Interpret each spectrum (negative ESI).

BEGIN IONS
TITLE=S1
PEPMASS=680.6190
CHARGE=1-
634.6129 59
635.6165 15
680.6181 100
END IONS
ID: Composition C42H82NO5-; not identified further. Likely class: Sphingolipids. (p = 0.98). Energy setting: 10.
Fragment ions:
634.6129 C41H80NO3-
680.6181 C42H82NO5- precursor

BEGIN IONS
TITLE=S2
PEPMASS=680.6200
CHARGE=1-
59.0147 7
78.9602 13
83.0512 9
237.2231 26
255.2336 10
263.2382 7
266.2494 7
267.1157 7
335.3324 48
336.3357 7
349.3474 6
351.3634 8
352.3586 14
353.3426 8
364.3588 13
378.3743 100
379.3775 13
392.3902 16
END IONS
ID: Composition C42H82NO5-; not identified further. (p = 0.98). Energy setting: 50.
Fragment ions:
59.0147 C2H3O2-
255.2336 C16H31O2-
263.2382 C18H31O-
266.2494 C17H32NO-
335.3324 C23H43O-
349.3474 C24H45O-
351.3634 C24H47O-
352.3586 C23H46NO-
353.3426 C23H45O2-
364.3588 C24H46NO-
378.3743 C25H48NO-
392.3902 C26H50NO-

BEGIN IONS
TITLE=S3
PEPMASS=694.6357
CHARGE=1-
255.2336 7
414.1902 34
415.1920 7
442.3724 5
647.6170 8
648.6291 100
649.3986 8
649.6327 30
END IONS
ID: Composition C43H84NO5-; not identified further. Likely class: Sphingolipids. (p = 0.98). Energy setting: 20.
Fragment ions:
255.2336 C16H31O2-
648.6291 C42H82NO3-

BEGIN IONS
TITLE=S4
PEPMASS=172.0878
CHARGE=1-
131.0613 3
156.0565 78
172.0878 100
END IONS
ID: C10H10N3-; most likely C10H11N3 as [M-H]-. No structure assigned. (p = 0.98). Energy setting: 25.
Fragment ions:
131.0613 C8H7N2-
156.0565 C9H6N3-
172.0878 C10H10N3- precursor

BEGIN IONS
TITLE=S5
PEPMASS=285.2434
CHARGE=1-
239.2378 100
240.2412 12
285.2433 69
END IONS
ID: Composition C17H33O3-; not identified further. Likely class: Fatty Acyls. (p = 1.00). Energy setting: 30.
Fragment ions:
239.2378 C16H31O-
285.2433 C17H33O3- precursor

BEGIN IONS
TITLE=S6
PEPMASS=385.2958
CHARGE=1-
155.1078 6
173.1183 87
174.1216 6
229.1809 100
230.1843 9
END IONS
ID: Composition C22H41O5-; not identified further. (p = 1.00). Energy setting: 25.
Fragment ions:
155.1078 C9H15O2-
173.1183 C9H17O3-
229.1809 C13H25O3-

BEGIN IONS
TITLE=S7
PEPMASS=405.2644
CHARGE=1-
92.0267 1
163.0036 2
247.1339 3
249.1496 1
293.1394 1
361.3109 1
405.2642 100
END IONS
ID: C24H37O5-; most likely C24H38O5 as [M-H]-. No structure assigned. (p = 0.99). Energy setting: 30.
Possible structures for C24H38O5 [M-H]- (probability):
26% bis(2-ethylhexyl) 4-hydroxybenzene-1,2-dicarboxylate, CCCCC(CC)COC(=O)c1ccc(O)cc1C(=O)OCC(CC)CCCC
4% dioctyl 4-hydroxybenzene-1,2-dicarboxylate, CCCCCCCCOC(=O)c1ccc(O)cc1C(=O)OCCCCCCCC (in silico)
70% none of these
Fragment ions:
92.0267 C6H4O-•
247.1339 C15H19O3-
249.1496 C15H21O3-
293.1394 C16H21O5-
405.2642 C24H37O5- precursor

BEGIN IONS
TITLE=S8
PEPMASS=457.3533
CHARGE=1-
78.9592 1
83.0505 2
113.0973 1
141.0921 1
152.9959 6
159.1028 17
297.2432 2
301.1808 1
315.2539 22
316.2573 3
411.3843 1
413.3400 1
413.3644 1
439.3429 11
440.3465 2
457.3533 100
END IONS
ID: C26H49O6-; most likely C26H50O6 as [M-H]-. No structure assigned. (p = 0.94). Energy setting: 30.
Fragment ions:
83.0505 C5H7O-
113.0973 C7H13O-
141.0921 C8H13O2-
159.1028 C8H15O3-
297.2432 C18H33O3-
315.2539 C18H35O4-
413.3644 C25H49O4-
439.3429 C26H47O5-
457.3533 C26H49O6- precursor

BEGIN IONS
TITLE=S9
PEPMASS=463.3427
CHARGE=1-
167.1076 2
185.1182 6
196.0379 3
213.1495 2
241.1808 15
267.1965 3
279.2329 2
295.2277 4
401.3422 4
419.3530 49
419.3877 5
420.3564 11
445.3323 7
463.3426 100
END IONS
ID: C28H47O5-; most likely C28H48O5 as [M-H]-. No structure assigned. (p = 0.98). Energy setting: 25.
Fragment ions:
167.1076 C10H15O2-
185.1182 C10H17O3-
213.1495 C12H21O3-
241.1808 C14H25O3-
267.1965 C16H27O3-
279.2329 C18H31O2-
295.2277 C18H31O3-
401.3422 C27H45O2-
419.3530 C27H47O3-
445.3323 C28H45O4-
463.3426 C28H47O5- precursor

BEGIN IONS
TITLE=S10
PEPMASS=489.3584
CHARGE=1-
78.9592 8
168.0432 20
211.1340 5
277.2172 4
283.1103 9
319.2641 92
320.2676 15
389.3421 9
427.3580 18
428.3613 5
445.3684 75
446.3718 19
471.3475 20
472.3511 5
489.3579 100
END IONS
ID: Composition C30H49O5-; not identified further. (p = 1.00). Energy setting: 30.
Fragment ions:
168.0432 C8H8O4-•
211.1340 C12H19O3-
277.2172 C18H29O2-
319.2641 C21H35O2-
389.3421 C26H45O2-
427.3580 C29H47O2-
445.3684 C29H49O3-
471.3475 C30H47O4-
489.3579 C30H49O5- precursor

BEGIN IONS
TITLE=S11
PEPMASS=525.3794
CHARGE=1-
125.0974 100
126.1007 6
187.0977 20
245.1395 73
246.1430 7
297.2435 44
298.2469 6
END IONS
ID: Composition C30H53O7-; not identified further. Likely class: Fatty Acyls. (p = 0.96). Energy setting: 30.
Fragment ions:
125.0974 C8H13O-
187.0977 C9H15O4-
245.1395 C12H21O5-
297.2435 C18H33O3-

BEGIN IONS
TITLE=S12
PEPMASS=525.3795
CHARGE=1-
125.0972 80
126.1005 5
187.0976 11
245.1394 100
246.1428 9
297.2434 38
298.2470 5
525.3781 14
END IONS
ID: Composition C30H53O7-; not identified further. (p = 0.96). Energy setting: 25.
Fragment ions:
125.0972 C8H13O-
187.0976 C9H15O4-
245.1394 C12H21O5-
297.2434 C18H33O3-
525.3781 C30H53O7- precursor

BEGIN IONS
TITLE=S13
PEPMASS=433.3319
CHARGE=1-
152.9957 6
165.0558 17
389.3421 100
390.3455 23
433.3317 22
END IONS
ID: C27H45O4-; most likely C27H46O4 as [M-H]-. No structure assigned. (p = 0.97). Energy setting: 30.
Fragment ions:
165.0558 C9H9O3-
389.3421 C26H45O2-
433.3317 C27H45O4- precursor

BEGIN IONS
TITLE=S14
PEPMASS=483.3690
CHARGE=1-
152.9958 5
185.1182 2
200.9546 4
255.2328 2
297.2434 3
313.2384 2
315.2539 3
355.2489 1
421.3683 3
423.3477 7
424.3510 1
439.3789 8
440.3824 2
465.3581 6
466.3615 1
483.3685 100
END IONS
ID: Composition C28H51O6-; not identified further. (p = 0.93). Energy setting: 25.
Fragment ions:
185.1182 C10H17O3-
255.2328 C16H31O2-
297.2434 C18H33O3-
313.2384 C18H33O4-
315.2539 C18H35O4-
355.2489 C20H35O5-
421.3683 C27H49O3-
423.3477 C26H47O4-
439.3789 C27H51O4-
465.3581 C28H49O5-
483.3685 C28H51O6- precursor

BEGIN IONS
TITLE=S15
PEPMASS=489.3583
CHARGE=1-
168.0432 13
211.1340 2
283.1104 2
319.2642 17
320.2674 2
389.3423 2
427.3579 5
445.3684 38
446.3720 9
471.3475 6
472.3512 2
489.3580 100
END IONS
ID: Composition C30H49O5-; not identified further. (p = 1.00). Energy setting: 25.
Fragment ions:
168.0432 C8H8O4-•
211.1340 C12H19O3-
319.2642 C21H35O2-
389.3423 C26H45O2-
427.3579 C29H47O2-
445.3684 C29H49O3-
471.3475 C30H47O4-
489.3580 C30H49O5- precursor

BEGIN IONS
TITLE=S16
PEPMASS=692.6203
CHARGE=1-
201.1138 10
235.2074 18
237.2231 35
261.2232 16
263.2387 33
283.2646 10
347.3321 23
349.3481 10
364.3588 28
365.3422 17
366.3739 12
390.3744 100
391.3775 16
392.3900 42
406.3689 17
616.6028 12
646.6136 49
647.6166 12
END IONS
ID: Composition C43H82NO5-; not identified further. (p = 1.00). Energy setting: 30.
Fragment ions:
201.1138 C10H17O4-
283.2646 C18H35O2-
347.3321 C24H43O-
349.3481 C24H45O-
364.3588 C24H46NO-
365.3422 C24H45O2-
366.3739 C24H48NO-
390.3744 C26H48NO-
392.3900 C26H50NO-
406.3689 C26H48NO2-
616.6028 C41H78NO2-
646.6136 C42H80NO3-

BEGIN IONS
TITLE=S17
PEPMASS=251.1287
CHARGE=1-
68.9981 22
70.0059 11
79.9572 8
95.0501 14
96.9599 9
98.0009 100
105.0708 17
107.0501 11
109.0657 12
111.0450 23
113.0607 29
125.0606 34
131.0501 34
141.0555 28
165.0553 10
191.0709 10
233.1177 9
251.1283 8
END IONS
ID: Composition C14H19O4-; not identified further. (p = 1.00). Energy setting: 50.
Fragment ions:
68.9981 C3HO2-
95.0501 C6H7O-
98.0009 C4H2O3-•
105.0708 C8H9-
107.0501 C7H7O-
109.0657 C7H9O-
111.0450 C6H7O2-
113.0607 C6H9O2-
125.0606 C7H9O2-
131.0501 C9H7O-
141.0555 C7H9O3-
165.0553 C9H9O3-
191.0709 C11H11O3-
233.1177 C14H17O3-
251.1283 C14H19O4- precursor

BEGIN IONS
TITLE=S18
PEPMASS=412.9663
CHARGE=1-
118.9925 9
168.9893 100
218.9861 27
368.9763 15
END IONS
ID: Level 2: Perfluorooctanoic acid | C8HF15O2 | [M-H]- | O=C(O)C(F)(F)C(F)(F)C(F)(F)C(F)(F)C(F)(F)C(F)(F)C(F)(F)F. Energy setting: 25.

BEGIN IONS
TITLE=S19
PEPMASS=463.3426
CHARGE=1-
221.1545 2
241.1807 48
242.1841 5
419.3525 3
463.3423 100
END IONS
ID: C28H47O5-; most likely C28H48O5 as [M-H]-. No structure assigned. Likely class: Fatty Acyls. (p = 0.99). Energy setting: 20.
Fragment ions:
221.1545 C14H21O2-
241.1807 C14H25O3-
419.3525 C27H47O3-
463.3423 C28H47O5- precursor

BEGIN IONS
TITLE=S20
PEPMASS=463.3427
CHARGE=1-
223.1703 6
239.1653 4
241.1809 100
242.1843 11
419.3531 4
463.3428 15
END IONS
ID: C28H47O5-; most likely C28H48O5 as [M-H]-. No structure assigned. Likely class: Fatty Acyls. (p = 0.99). Energy setting: 30.
Fragment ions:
223.1703 C14H23O2-
239.1653 C14H23O3-
241.1809 C14H25O3-
419.3531 C27H47O3-
463.3428 C28H47O5- precursor

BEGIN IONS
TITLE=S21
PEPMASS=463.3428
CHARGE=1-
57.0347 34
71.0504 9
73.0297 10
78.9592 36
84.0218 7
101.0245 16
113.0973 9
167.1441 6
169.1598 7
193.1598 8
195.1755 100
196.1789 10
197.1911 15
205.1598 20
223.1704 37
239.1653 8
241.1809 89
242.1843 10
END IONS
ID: C28H47O5-; most likely C28H48O5 as [M-H]-. No structure assigned. (p = 0.95). Energy setting: 50.
Fragment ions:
57.0347 C3H5O-
71.0504 C4H7O-
73.0297 C3H5O2-
101.0245 C4H5O3-
113.0973 C7H13O-
167.1441 C11H19O-
169.1598 C11H21O-
193.1598 C13H21O-
195.1755 C13H23O-
197.1911 C13H25O-
205.1598 C14H21O-
223.1704 C14H23O2-
239.1653 C14H23O3-
241.1809 C14H25O3-

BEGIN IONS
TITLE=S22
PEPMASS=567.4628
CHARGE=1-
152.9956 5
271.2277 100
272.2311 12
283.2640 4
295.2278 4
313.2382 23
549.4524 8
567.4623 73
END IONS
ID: C34H63O6-; most likely C34H64O6 as [M-H]-. No structure assigned. (p = 0.97). Energy setting: 30.
Fragment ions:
271.2277 C16H31O3-
283.2640 C18H35O2-
295.2278 C18H31O3-
313.2382 C18H33O4-
549.4524 C34H61O5-
567.4623 C34H63O6- precursor

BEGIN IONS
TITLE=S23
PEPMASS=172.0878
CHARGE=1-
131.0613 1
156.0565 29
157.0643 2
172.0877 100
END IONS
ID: C10H10N3-; most likely C10H11N3 as [M-H]-. No structure assigned. (p = 0.98). Energy setting: 20.
Fragment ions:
131.0613 C8H7N2-
156.0565 C9H6N3-
172.0877 C10H10N3- precursor

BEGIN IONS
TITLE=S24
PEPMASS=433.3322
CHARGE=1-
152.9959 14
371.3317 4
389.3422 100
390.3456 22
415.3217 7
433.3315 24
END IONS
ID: C27H45O4-; most likely C27H46O4 as [M-H]-. No structure assigned. (p = 0.98). Energy setting: 30.
Fragment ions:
371.3317 C26H43O-
389.3422 C26H45O2-
415.3217 C27H43O3-
433.3315 C27H45O4- precursor

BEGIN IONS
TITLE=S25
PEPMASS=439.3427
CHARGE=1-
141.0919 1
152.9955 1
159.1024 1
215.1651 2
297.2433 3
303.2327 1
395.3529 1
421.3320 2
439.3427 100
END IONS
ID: C26H47O5-; most likely C26H48O5 as [M-H]-. No structure assigned. (p = 0.97). Energy setting: 20.
Fragment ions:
141.0919 C8H13O2-
159.1024 C8H15O3-
215.1651 C12H23O3-
297.2433 C18H33O3-
395.3529 C25H47O3-
421.3320 C26H45O4-
439.3427 C26H47O5- precursor

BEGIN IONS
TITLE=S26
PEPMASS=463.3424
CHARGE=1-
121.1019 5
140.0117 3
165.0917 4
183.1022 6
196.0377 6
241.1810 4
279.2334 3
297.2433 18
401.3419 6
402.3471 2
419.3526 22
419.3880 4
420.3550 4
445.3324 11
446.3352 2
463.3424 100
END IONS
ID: C28H47O5-; most likely C28H48O5 as [M-H]-. No structure assigned. (p = 0.95). Energy setting: 25.
Fragment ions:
121.1019 C9H13-
140.0117 C6H4O4-•
165.0917 C10H13O2-
183.1022 C10H15O3-
196.0377 C9H8O5-•
241.1810 C14H25O3-
279.2334 C18H31O2-
297.2433 C18H33O3-
401.3419 C27H45O2-
419.3526 C27H47O3-
445.3324 C28H45O4-
463.3424 C28H47O5- precursor

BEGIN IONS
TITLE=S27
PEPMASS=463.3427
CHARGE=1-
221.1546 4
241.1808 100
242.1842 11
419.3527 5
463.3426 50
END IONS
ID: C28H47O5-; most likely C28H48O5 as [M-H]-. No structure assigned. (p = 0.99). Energy setting: 25.
Fragment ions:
221.1546 C14H21O2-
241.1808 C14H25O3-
419.3527 C27H47O3-
463.3426 C28H47O5- precursor

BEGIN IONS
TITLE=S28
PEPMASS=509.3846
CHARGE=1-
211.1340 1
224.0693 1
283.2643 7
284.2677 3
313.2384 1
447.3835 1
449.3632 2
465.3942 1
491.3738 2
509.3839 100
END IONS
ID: Composition C30H53O6-; not identified further. (p = 0.98). Energy setting: 20.
Fragment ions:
211.1340 C12H19O3-
224.0693 C11H12O5-•
283.2643 C18H35O2-
313.2384 C18H33O4-
447.3835 C29H51O3-
449.3632 C28H49O4-
465.3942 C29H53O4-
491.3738 C30H51O5-
509.3839 C30H53O6- precursor

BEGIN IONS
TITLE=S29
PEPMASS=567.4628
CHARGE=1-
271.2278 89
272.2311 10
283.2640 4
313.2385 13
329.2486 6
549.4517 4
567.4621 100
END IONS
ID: C34H63O6-; most likely C34H64O6 as [M-H]-. No structure assigned. (p = 0.99). Energy setting: 25.
Fragment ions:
271.2278 C16H31O3-
283.2640 C18H35O2-
313.2385 C18H33O4-
549.4517 C34H61O5-
567.4621 C34H63O6- precursor

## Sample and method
Species named by the depositors: Homo sapiens
Project: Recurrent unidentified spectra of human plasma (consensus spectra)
